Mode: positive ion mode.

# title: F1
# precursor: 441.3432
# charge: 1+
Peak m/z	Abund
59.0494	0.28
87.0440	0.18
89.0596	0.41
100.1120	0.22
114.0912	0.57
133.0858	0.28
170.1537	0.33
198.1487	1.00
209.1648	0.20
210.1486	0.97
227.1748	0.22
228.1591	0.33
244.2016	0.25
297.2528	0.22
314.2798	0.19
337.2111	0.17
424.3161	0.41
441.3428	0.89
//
C23H45N4O4+; most likely C23H44N4O4 as [M+H]+. No structure assigned. Confidence 0.95. Retention time: 3.9 min.
Fragment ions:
  59.0494 C3H7O+
  87.0440 C4H7O2+
  100.1120 C6H14N+
  114.0912 C6H12NO+
  170.1537 C10H20NO+
  198.1487 C11H20NO2+
  209.1648 C12H21N2O+
  210.1486 C12H20NO2+
  227.1748 C12H23N2O2+
  228.1591 C12H22NO3+
  244.2016 C12H26N3O2+ loss of C11H19NO2
  297.2528 C17H33N2O2+ loss of C6H12N2O2
  314.2798 C17H36N3O2+ loss of C6H9NO2
  424.3161 C23H42N3O4+ loss of NH3
  441.3428 C23H45N4O4+ precursor

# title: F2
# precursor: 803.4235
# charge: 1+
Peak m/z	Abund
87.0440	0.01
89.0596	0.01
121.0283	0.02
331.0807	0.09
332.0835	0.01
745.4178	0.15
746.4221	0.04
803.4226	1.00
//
Unknown. Retention time: 3.6 min.

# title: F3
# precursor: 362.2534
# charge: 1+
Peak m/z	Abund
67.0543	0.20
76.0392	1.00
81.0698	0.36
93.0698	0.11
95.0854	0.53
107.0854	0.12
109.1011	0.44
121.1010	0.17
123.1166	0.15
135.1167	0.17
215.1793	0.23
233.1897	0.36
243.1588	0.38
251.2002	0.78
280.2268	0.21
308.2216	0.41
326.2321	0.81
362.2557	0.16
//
C18H36NO6+; most likely C18H35NO6 as [M+H]+. No structure assigned. Likely class: Carboxylic acids and derivatives. Confidence 0.99. Retention time: 3.7 min.
Ranked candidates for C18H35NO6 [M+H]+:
  O=C(O)CNC(=O)CCCCCCCC(O)C(O)CCCCCCO (in silico) 0.16
  none of these 0.84
Fragment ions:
  67.0543 C5H7+
  76.0392 C2H6NO2+
  81.0698 C6H9+
  93.0698 C7H9+
  95.0854 C7H11+
  107.0854 C8H11+
  109.1011 C8H13+
  121.1010 C9H13+
  123.1166 C9H15+
  135.1167 C10H15+
  215.1793 C16H23+ loss of C2H13NO6
  233.1897 C16H25O+ loss of C2H11NO5
  243.1588 C13H23O4+ loss of C5H13NO2
  251.2002 C16H27O2+ loss of C2H9NO4
  280.2268 C17H30NO2+ loss of CH6O4
  308.2216 C18H30NO3+ loss of 3 H2O
  326.2321 C18H32NO4+ loss of 2 H2O
  362.2557 C18H36NO6+ precursor

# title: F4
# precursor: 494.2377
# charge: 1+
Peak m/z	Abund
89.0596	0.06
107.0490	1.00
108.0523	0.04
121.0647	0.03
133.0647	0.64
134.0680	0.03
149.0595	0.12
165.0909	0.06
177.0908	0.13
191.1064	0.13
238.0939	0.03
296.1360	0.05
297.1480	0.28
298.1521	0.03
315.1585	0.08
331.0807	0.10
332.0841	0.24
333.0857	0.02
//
[M+NH4]+ of 1,7-bis(4-hydroxyphenyl)-5-[(2R,3R,4S,5S,6R)-3,4,5-trihydroxy-6-(hydroxymethyl)oxan-2-yl]oxyheptan-3-one (C25H32O9); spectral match. O=C(CCc1ccc(O)cc1)CC(CCc1ccc(O)cc1)OC1OC(CO)C(O)C(O)C1O A positional isomer or stereoisomer could give the same spectrum. (Phenylpropanoids and polyketides / Diarylheptanoids). Retention time: 3.6 min.
Fragment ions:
  107.0490 C7H7O+
  121.0647 C8H9O+
  133.0647 C9H9O+
  149.0595 C9H9O2+
  165.0909 C10H13O2+
  177.0908 C11H13O2+
  191.1064 C12H15O2+
  297.1480 C19H21O3+ loss of C6H15NO6
  315.1585 C19H23O4+ loss of C6H13NO5

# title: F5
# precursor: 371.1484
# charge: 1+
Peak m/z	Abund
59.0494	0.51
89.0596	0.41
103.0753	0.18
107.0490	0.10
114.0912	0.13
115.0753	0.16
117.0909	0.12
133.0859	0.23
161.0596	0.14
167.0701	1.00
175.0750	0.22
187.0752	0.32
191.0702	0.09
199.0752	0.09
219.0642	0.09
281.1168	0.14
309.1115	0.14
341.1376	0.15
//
The ion is C21H23O6+. Confidence 0.95. Retention time: 3.8 min.
Fragment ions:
  59.0494 C3H7O+
  103.0753 C5H11O2+
  107.0490 C7H7O+
  115.0753 C6H11O2+
  117.0909 C6H13O2+
  161.0596 C10H9O2+
  167.0701 C9H11O3+
  175.0750 C11H11O2+ loss of C10H12O4
  187.0752 C12H11O2+ loss of C9H12O4
  191.0702 C11H11O3+ loss of C10H12O3
  199.0752 C13H11O2+ loss of C8H12O4
  219.0642 C12H11O4+ loss of C9H12O2
  281.1168 C18H17O3+ loss of C3H6O3
  309.1115 C19H17O4+ loss of C2H6O2
  341.1376 C20H21O5+ loss of CH2O

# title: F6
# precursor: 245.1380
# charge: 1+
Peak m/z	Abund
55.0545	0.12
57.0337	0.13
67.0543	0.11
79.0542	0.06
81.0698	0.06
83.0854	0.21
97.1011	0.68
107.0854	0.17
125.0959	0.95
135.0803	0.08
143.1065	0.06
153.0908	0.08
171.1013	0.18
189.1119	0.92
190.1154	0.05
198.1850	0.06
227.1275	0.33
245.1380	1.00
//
The ion is C12H21O5+. Confidence 1.00. Retention time: 3.4 min.
Fragment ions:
  55.0545 C4H7+ loss of C8H14O5
  57.0337 C3H5O+ loss of C9H16O4
  67.0543 C5H7+ loss of C7H14O5
  79.0542 C6H7+ loss of C6H14O5
  81.0698 C6H9+ loss of C6H12O5
  83.0854 C6H11+ loss of C6H10O5
  97.1011 C7H13+ loss of C5H8O5
  107.0854 C8H11+ loss of C4H10O5
  125.0959 C8H13O+ loss of C4H8O4
  135.0803 C9H11O+ loss of C3H10O4
  143.1065 C8H15O2+ loss of C4H6O3
  153.0908 C9H13O2+ loss of C3H8O3
  171.1013 C9H15O3+ loss of C3H6O2
  189.1119 C9H17O4+ loss of C3H4O
  227.1275 C12H19O4+ loss of H2O
  245.1380 C12H21O5+ precursor

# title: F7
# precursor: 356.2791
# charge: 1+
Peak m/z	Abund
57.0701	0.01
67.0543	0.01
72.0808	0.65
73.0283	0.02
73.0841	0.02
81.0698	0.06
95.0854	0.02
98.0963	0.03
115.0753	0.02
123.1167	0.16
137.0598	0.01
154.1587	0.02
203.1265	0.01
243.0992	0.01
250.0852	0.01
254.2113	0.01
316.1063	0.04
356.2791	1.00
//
C20H38NO4+; most likely C20H37NO4 as [M+H]+. No structure assigned. Likely class: Fatty Acyls. Confidence 0.97. Retention time: 4.1 min.
Ranked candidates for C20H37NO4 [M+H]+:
  CN1C(C)(C)CC(OC(=O)CCCCCCCCC(=O)O)CC1(C)C 0.48
  CN1CCC(OC(=O)CCCCCCCCC(=O)O)C(C)(C)C1(C)C 0.10
  CN1CC(C)(C)C(OC(=O)CCCCCCCCC(=O)O)CC1(C)C 0.04
  none of these 0.38
Fragment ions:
  72.0808 C4H10N+
  81.0698 C6H9+
  98.0963 C6H12N+
  123.1167 C9H15+
  356.2791 C20H38NO4+ precursor

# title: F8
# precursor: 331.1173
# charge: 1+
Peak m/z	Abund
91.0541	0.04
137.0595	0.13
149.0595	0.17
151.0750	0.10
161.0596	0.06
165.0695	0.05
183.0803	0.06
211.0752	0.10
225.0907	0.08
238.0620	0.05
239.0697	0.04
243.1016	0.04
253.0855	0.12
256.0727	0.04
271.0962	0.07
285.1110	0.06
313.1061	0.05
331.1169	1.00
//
The ion is C18H19O6+. Confidence 0.98. Retention time: 3.9 min.
Fragment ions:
  91.0541 C7H7+
  137.0595 C8H9O2+ loss of C10H10O4
  149.0595 C9H9O2+ loss of C9H10O4
  151.0750 C9H11O2+ loss of C9H8O4
  161.0596 C10H9O2+ loss of C8H10O4
  165.0695 C13H9+ loss of C5H10O6
  183.0803 C13H11O+ loss of C5H8O5
  211.0752 C14H11O2+ loss of C4H8O4
  225.0907 C15H13O2+ loss of C3H6O4
  238.0620 C15H10O3+•
  239.0697 C15H11O3+ loss of C3H8O3
  243.1016 C15H15O3+ loss of C3H4O3
  253.0855 C16H13O3+ loss of C2H6O3
  256.0727 C15H12O4+•
  271.0962 C16H15O4+ loss of C2H4O2
  285.1110 C17H17O4+ loss of CH2O2
  313.1061 C18H17O5+ loss of H2O
  331.1169 C18H19O6+ precursor

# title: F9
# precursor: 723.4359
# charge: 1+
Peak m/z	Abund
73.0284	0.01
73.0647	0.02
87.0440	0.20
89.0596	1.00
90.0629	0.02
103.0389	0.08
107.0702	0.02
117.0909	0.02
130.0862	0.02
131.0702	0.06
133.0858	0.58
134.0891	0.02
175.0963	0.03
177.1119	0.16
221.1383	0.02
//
HO-PEG16-OH, OCCOCCOCCOCCOCCOCCOCCOCCOCCOCCOCCOCCOCCOCCOCCOCCO; C32H66O17, [M+H]+. No standard was run. Likely class: Organooxygen compounds. Confidence 0.95. Retention time: 3.5 min.
Ranked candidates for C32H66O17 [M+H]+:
  HO-PEG16-OH, OCCOCCOCCOCCOCCOCCOCCOCCOCCOCCOCCOCCOCCOCCOCCOCCO 0.95
  none of these 0.05
Fragment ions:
  87.0440 C4H7O2+
  89.0596 C4H9O2+
  103.0389 C4H7O3+
  131.0702 C6H11O3+
  177.1119 C8H17O4+

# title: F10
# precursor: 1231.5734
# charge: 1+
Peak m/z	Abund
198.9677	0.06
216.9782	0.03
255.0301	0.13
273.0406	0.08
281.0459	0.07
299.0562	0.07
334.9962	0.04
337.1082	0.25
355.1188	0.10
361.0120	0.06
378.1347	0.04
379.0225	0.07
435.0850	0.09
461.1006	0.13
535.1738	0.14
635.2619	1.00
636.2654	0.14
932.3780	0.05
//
Unknown. Retention time: 4.0 min.

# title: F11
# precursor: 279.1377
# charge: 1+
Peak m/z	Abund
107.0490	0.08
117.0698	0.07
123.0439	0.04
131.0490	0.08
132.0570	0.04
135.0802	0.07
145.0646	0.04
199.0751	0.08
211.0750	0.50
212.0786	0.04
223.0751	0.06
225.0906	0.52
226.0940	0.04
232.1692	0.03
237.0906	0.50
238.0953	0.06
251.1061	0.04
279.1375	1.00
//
The ion is C19H19O2+. Confidence 0.99. Retention time: 3.8 min.
Fragment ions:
  107.0490 C7H7O+ loss of C12H12O
  117.0698 C9H9+ loss of C10H10O2
  123.0439 C7H7O2+ loss of C12H12
  131.0490 C9H7O+ loss of C10H12O
  135.0802 C9H11O+ loss of C10H8O
  145.0646 C10H9O+ loss of C9H10O
  199.0751 C13H11O2+ loss of C6H8
  211.0750 C14H11O2+ loss of C5H8
  223.0751 C15H11O2+ loss of C4H8
  225.0906 C15H13O2+ loss of C4H6
  237.0906 C16H13O2+ loss of C3H6
  251.1061 C17H15O2+ loss of C2H4
  279.1375 C19H19O2+ precursor

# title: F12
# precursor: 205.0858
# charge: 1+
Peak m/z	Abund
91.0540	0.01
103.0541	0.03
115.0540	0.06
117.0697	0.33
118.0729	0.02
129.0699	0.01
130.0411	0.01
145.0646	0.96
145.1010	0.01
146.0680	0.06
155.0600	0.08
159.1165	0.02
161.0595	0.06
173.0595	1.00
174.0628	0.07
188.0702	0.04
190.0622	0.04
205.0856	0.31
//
The ion is C12H13O3+. Confidence 1.00. Retention time: 3.4 min.
Fragment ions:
  115.0540 C9H7+ loss of C3H6O3
  117.0697 C9H9+ loss of C3H4O3
  145.0646 C10H9O+ loss of C2H4O2
  161.0595 C10H9O2+ loss of C2H4O
  173.0595 C11H9O2+ loss of CH4O
  205.0856 C12H13O3+ precursor

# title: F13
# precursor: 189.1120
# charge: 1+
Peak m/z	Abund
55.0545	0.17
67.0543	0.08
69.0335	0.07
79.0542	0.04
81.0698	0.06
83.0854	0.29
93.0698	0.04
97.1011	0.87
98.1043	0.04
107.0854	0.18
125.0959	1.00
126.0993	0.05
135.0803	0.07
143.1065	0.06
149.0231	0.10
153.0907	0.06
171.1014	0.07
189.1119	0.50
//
[M+H]+, C9H16O4, C(=O)(O)CCCCCCCC(=O)O, Azelaic acid [level 2] Shorthand FA 9:1;O2. Belongs to Lipids and lipid-like molecules > Fatty Acyls. Retention time: 3.4 min.
Fragment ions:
  55.0545 C4H7+ loss of C5H10O4
  67.0543 C5H7+ loss of C4H10O4
  69.0335 C4H5O+ loss of C5H12O3
  79.0542 C6H7+ loss of C3H10O4
  81.0698 C6H9+ loss of C3H8O4
  83.0854 C6H11+ loss of C3H6O4
  93.0698 C7H9+ loss of C2H8O4
  97.1011 C7H13+ loss of C2H4O4
  107.0854 C8H11+ loss of CH6O4
  125.0959 C8H13O+ loss of CH2O2 + H2O
  135.0803 C9H11O+ loss of 3 H2O
  143.1065 C8H15O2+ loss of CH2O2
  153.0907 C9H13O2+ loss of 2 H2O
  171.1014 C9H15O3+ loss of H2O
  189.1119 C9H17O4+ precursor

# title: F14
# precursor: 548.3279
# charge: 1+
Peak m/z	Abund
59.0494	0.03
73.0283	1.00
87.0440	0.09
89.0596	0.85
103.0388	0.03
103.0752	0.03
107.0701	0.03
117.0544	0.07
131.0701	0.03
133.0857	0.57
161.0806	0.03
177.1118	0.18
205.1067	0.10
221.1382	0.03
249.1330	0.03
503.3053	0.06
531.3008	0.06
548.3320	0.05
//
C23H50NO13+; most likely C23H46O13 as [M+NH4]+. No structure assigned. Likely class: Carboxylic acids and derivatives. Confidence 0.88. Retention time: 3.4 min.
Ranked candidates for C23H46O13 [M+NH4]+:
  O=COCCOCCOCCOCCOCCOCCOCCOCCOCCOCCOCCO (in silico) 0.20
  none of these 0.80
Fragment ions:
  73.0283 C3H5O2+
  87.0440 C4H7O2+
  89.0596 C4H9O2+
  117.0544 C5H9O3+
  177.1118 C8H17O4+
  205.1067 C9H17O5+
  503.3053 C22H47O12+ loss of CH3NO
  531.3008 C23H47O13+ loss of NH3
  548.3320 C23H50NO13+ precursor

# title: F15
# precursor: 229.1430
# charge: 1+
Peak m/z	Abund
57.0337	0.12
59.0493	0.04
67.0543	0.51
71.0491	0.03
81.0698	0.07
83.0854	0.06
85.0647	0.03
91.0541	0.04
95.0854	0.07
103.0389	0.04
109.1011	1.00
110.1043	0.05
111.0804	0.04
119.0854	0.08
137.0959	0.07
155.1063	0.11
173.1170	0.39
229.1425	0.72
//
C12H21O4+; most likely C12H20O4 as [M+H]+. No structure assigned. Confidence 0.96. Retention time: 3.5 min.
Fragment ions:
  57.0337 C3H5O+ loss of C9H16O3
  59.0493 C3H7O+ loss of C9H14O3
  67.0543 C5H7+ loss of C7H14O4
  81.0698 C6H9+ loss of C6H12O4
  83.0854 C6H11+ loss of C6H10O4
  91.0541 C7H7+ loss of C5H14O4
  95.0854 C7H11+ loss of C5H10O4
  109.1011 C8H13+ loss of C4H8O4
  111.0804 C7H11O+ loss of C5H10O3
  119.0854 C9H11+ loss of C3H10O4
  137.0959 C9H13O+ loss of C3H8O3
  155.1063 C9H15O2+ loss of C3H6O2
  173.1170 C9H17O3+ loss of C3H4O
  229.1425 C12H21O4+ precursor

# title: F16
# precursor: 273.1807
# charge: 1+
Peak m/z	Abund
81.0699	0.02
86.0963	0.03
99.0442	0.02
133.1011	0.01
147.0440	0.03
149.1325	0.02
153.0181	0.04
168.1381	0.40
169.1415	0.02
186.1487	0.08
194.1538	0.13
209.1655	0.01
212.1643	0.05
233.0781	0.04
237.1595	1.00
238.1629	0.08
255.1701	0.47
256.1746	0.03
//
C13H25N2O4+; most likely C13H24N2O4 as [M+H]+. No structure assigned. Likely class: Fatty Acyls. Confidence 0.87. Retention time: 3.7 min.
Fragment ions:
  168.1381 C10H18NO+ loss of C3H7NO3
  186.1487 C10H20NO2+ loss of C3H5NO2
  194.1538 C12H20NO+ loss of CH5NO3
  212.1643 C12H22NO2+ loss of CH3NO2
  237.1595 C13H21N2O2+ loss of 2 H2O
  255.1701 C13H23N2O3+ loss of H2O

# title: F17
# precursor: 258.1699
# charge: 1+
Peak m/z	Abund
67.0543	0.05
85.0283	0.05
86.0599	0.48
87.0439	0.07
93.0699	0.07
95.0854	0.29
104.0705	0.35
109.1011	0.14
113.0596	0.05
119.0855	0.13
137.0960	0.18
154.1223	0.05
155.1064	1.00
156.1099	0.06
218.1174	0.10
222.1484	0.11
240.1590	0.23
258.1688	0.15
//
C13H24NO4+; most likely C13H23NO4 as [M+H]+. No structure assigned. Confidence 0.88. Retention time: 3.9 min.
Fragment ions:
  67.0543 C5H7+ loss of C8H17NO4
  85.0283 C4H5O2+ loss of C9H19NO2
  86.0599 C4H8NO+ loss of C9H16O3
  87.0439 C4H7O2+ loss of C9H17NO2
  93.0699 C7H9+ loss of C6H15NO4
  95.0854 C7H11+ loss of C6H13NO4
  104.0705 C4H10NO2+ loss of C9H14O2
  109.1011 C8H13+ loss of C5H11NO4
  113.0596 C6H9O2+ loss of C7H15NO2
  119.0855 C9H11+ loss of C4H13NO4
  137.0960 C9H13O+ loss of C4H11NO3
  154.1223 C9H16NO+ loss of C4H8O3
  155.1064 C9H15O2+ loss of C4H9NO2
  222.1484 C13H20NO2+ loss of 2 H2O
  240.1590 C13H22NO3+ loss of H2O
  258.1688 C13H24NO4+ precursor

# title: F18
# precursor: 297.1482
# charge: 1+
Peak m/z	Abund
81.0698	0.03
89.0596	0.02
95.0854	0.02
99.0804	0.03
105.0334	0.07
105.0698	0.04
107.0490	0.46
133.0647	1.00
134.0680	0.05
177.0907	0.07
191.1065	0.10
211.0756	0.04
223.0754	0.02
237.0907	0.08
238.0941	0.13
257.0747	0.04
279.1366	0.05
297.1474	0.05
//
The ion is C19H21O3+. Confidence 1.00. Retention time: 3.6 min.
Fragment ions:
  105.0334 C7H5O+ loss of C12H16O2
  105.0698 C8H9+ loss of C11H12O3
  107.0490 C7H7O+ loss of C12H14O2
  133.0647 C9H9O+ loss of C10H12O2
  177.0907 C11H13O2+ loss of C8H8O
  191.1065 C12H15O2+ loss of C7H6O
  237.0907 C16H13O2+ loss of C3H8O
  297.1474 C19H21O3+ precursor

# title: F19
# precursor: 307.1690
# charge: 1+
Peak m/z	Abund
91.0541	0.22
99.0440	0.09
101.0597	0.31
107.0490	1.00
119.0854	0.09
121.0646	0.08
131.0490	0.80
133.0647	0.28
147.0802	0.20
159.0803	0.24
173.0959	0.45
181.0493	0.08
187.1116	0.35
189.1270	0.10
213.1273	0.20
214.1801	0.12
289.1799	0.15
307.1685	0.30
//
The ion is C21H23O2+. Confidence 0.98. Retention time: 4.1 min.
Fragment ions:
  91.0541 C7H7+
  99.0440 C5H7O2+
  101.0597 C5H9O2+
  107.0490 C7H7O+
  119.0854 C9H11+ loss of C12H12O2
  121.0646 C8H9O+ loss of C13H14O
  131.0490 C9H7O+ loss of C12H16O
  133.0647 C9H9O+ loss of C12H14O
  147.0802 C10H11O+ loss of C11H12O
  159.0803 C11H11O+ loss of C10H12O
  173.0959 C12H13O+ loss of C9H10O
  187.1116 C13H15O+ loss of C8H8O
  189.1270 C13H17O+ loss of C8H6O
  213.1273 C15H17O+ loss of C6H6O
  307.1685 C21H23O2+ precursor

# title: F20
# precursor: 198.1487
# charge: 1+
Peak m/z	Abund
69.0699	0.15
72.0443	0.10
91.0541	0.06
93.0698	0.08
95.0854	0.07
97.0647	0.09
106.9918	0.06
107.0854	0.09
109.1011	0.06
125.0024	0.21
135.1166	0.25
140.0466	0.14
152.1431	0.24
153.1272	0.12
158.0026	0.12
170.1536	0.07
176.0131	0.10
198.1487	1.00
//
The ion is C11H20NO2+. Confidence 1.00. Retention time: 3.8 min.
Ranked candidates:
  azacyclododecane-2,12-dione, O=C1CCCCCCCCCC(=O)N1 as [M+H]+ 0.09
  11-amino-11-oxoundecanoic acid, NC(=O)CCCCCCCCCC(=O)O as [M+H-H2O]+ (in silico) 0.03
  none of these 0.88
Fragment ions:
  69.0699 C5H9+ loss of C6H11NO2
  72.0443 C3H6NO+ loss of C8H14O
  91.0541 C7H7+ loss of C4H13NO2
  93.0698 C7H9+ loss of C4H11NO2
  95.0854 C7H11+ loss of C4H9NO2
  97.0647 C6H9O+ loss of C5H11NO
  107.0854 C8H11+ loss of C3H9NO2
  109.1011 C8H13+ loss of C3H7NO2
  135.1166 C10H15+ loss of CH5NO2
  152.1431 C10H18N+ loss of CH2O2
  153.1272 C10H17O+ loss of CH3NO
  170.1536 C10H20NO+ loss of CO
  198.1487 C11H20NO2+ precursor

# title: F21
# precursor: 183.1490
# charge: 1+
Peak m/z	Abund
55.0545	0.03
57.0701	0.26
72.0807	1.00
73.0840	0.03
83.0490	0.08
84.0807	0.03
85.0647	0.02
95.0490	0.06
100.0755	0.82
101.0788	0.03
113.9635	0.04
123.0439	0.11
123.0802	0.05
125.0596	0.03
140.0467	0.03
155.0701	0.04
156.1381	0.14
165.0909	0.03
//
The ion is C10H19N2O+. Confidence 1.00. Retention time: 3.5 min.
Fragment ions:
  57.0701 C4H9+ loss of C6H10N2O
  72.0807 C4H10N+ loss of C6H9NO
  83.0490 C5H7O+ loss of C5H12N2
  95.0490 C6H7O+ loss of C4H12N2
  100.0755 C5H10NO+ loss of C5H9N
  123.0802 C8H11O+ loss of C2H8N2
  156.1381 C9H18NO+ loss of HCN

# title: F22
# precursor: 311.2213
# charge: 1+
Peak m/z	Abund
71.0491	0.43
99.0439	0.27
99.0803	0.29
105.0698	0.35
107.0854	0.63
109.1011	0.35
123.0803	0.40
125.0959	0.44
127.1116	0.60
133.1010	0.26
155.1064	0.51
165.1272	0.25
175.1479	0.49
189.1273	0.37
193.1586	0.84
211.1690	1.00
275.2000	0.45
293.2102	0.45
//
The ion is C18H31O4+. Confidence 1.00. Retention time: 4.2 min.
Fragment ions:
  71.0491 C4H7O+
  99.0439 C5H7O2+
  99.0803 C6H11O+
  105.0698 C8H9+
  107.0854 C8H11+
  109.1011 C8H13+
  123.0803 C8H11O+ loss of C10H20O3
  125.0959 C8H13O+ loss of C10H18O3
  127.1116 C8H15O+ loss of C10H16O3
  155.1064 C9H15O2+ loss of C9H16O2
  165.1272 C11H17O+ loss of C7H14O3
  175.1479 C13H19+ loss of C5H12O4
  193.1586 C13H21O+ loss of C5H10O3
  211.1690 C13H23O2+ loss of C5H8O2
  275.2000 C18H27O2+ loss of 2 H2O
  293.2102 C18H29O3+ loss of H2O

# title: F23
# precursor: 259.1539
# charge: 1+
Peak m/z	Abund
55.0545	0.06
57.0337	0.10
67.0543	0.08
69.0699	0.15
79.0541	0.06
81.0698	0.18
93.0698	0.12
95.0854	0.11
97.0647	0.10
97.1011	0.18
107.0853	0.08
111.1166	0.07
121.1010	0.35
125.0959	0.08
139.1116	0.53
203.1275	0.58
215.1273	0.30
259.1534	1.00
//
Ion formula probably C13H23O5+. Confidence 0.56. Retention time: 3.8 min.
Ranked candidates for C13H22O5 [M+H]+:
  10-(oxiran-2-ylmethoxy)-10-oxodecanoic acid, O=C(O)CCCCCCCCC(=O)OCC1CO1 0.21
  none of these 0.79
Fragment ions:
  55.0545 C4H7+
  57.0337 C3H5O+
  67.0543 C5H7+ loss of C8H16O5
  69.0699 C5H9+ loss of C8H14O5
  79.0541 C6H7+ loss of C7H16O5
  81.0698 C6H9+ loss of C7H14O5
  93.0698 C7H9+ loss of C6H14O5
  95.0854 C7H11+ loss of C6H12O5
  97.0647 C6H9O+ loss of C7H14O4
  97.1011 C7H13+ loss of C6H10O5
  107.0853 C8H11+ loss of C5H12O5
  111.1166 C8H15+ loss of C5H8O5
  121.1010 C9H13+ loss of C4H10O5
  125.0959 C8H13O+ loss of C5H10O4
  139.1116 C9H15O+ loss of C4H8O4
  203.1275 C10H19O4+ loss of C3H4O
  215.1273 C11H19O4+ loss of C2H4O
  259.1534 C13H23O5+ precursor

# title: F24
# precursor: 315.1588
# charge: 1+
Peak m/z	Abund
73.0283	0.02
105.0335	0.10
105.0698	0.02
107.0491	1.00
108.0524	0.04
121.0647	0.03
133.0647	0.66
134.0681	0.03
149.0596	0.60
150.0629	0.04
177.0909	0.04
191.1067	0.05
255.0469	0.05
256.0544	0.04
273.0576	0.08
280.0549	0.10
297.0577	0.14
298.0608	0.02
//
The ion is C19H23O4+. Likely class: Diarylheptanoids. Confidence 1.00. Retention time: 3.6 min.
Fragment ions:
  105.0335 C7H5O+
  107.0491 C7H7O+
  133.0647 C9H9O+ loss of C10H14O3
  149.0596 C9H9O2+ loss of C10H14O2
  177.0909 C11H13O2+ loss of C8H10O2
  191.1067 C12H15O2+ loss of C7H8O2

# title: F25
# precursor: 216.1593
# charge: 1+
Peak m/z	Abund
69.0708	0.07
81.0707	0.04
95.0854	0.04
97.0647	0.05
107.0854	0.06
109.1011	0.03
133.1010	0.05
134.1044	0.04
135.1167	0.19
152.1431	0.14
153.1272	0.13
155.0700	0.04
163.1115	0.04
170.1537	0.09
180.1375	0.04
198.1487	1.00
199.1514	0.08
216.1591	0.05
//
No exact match. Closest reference: a known compound, CCCC(C)CC(CN)CC(=O)O ([M+H]+ 188.1645), shifted by +27.9949 (+CO). Formula C11H21NO3, [M+H]+. Treat the relationship as a lead only. Retention time: 3.8 min.
Fragment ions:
  69.0708 C5H9+ loss of C6H13NO3
  81.0707 C6H9+ loss of C5H13NO3
  95.0854 C7H11+ loss of C4H11NO3
  97.0647 C6H9O+ loss of C5H13NO2
  107.0854 C8H11+ loss of C3H11NO3
  109.1011 C8H13+ loss of C3H9NO3
  135.1167 C10H15+ loss of CH7NO3
  152.1431 C10H18N+ loss of CH2O2 + H2O
  153.1272 C10H17O+ loss of CH5NO2
  163.1115 C11H15O+ loss of 2 H2O + NH3
  170.1537 C10H20NO+ loss of CH2O2
  180.1375 C11H18NO+ loss of 2 H2O
  198.1487 C11H20NO2+ loss of H2O
  216.1591 C11H22NO3+ precursor

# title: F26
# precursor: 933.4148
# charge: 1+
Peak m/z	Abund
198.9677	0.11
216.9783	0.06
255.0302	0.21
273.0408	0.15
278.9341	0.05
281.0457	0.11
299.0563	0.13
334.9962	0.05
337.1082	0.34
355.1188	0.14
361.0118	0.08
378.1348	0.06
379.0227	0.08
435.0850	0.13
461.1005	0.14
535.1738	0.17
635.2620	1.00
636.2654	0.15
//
No annotation. Retention time: 4.0 min.

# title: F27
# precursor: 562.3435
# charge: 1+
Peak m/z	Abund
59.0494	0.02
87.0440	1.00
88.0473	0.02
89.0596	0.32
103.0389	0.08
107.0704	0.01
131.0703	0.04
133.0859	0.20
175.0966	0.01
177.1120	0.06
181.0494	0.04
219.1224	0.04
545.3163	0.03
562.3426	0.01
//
C24H52NO13+; most likely C24H48O13 as [M+NH4]+. No structure assigned. Likely class: Organooxygen compounds. Confidence 0.99. Retention time: 3.5 min.
Ranked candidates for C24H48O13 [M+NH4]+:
  CC(=O)OCCOCCOCCOCCOCCOCCOCCOCCOCCOCCOCCO (in silico) 0.22
  none of these 0.78
Fragment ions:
  87.0440 C4H7O2+
  89.0596 C4H9O2+
  103.0389 C4H7O3+
  131.0703 C6H11O3+
  177.1120 C8H17O4+
  562.3426 C24H52NO13+ precursor

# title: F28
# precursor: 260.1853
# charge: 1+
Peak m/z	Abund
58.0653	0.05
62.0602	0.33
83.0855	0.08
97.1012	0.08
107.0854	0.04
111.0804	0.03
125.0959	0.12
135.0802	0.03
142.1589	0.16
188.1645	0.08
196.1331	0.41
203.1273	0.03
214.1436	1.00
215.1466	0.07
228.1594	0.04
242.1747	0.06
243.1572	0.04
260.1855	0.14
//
The ion is C13H26NO4+. Confidence 1.00. Retention time: 4.0 min.
Fragment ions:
  58.0653 C3H8N+
  62.0602 C2H8NO+ loss of C11H18O3
  83.0855 C6H11+ loss of C7H15NO4
  97.1012 C7H13+ loss of C6H13NO4
  107.0854 C8H11+ loss of C5H15NO4
  125.0959 C8H13O+ loss of C5H13NO3
  142.1589 C9H20N+ loss of C4H6O4
  188.1645 C10H22NO2+ loss of C3H4O2
  196.1331 C11H18NO2+ loss of C2H8O2
  214.1436 C11H20NO3+ loss of C2H6O
  228.1594 C12H22NO3+ loss of CH4O
  242.1747 C13H24NO3+ loss of H2O
  260.1855 C13H26NO4+ precursor

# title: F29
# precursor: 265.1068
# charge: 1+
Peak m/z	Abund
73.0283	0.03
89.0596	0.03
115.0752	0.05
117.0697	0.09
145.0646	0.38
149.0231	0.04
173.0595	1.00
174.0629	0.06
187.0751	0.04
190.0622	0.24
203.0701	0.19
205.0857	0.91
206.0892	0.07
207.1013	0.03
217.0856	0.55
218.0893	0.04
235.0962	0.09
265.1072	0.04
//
The ion is C14H17O5+. Confidence 1.00. Retention time: 3.4 min.
Fragment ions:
  115.0752 C6H11O2+ loss of C8H6O3
  117.0697 C9H9+ loss of C5H8O5
  145.0646 C10H9O+ loss of C4H8O4
  149.0231 C8H5O3+ loss of C6H12O2
  173.0595 C11H9O2+ loss of C3H8O3
  190.0622 C11H10O3+•
  203.0701 C12H11O3+ loss of C2H6O2
  205.0857 C12H13O3+ loss of C2H4O2
  217.0856 C13H13O3+ loss of CH4O2
  235.0962 C13H15O4+ loss of CH2O
  265.1072 C14H17O5+ precursor

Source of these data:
Source given for the study: built environment
MS platform: Q Exactive
This injection: method: C18 positive ESI Q Exactive Plus; setting: research building; surface location: floor_by_exit; material: linoleum surface swab; extract: 50% ethanol
Project: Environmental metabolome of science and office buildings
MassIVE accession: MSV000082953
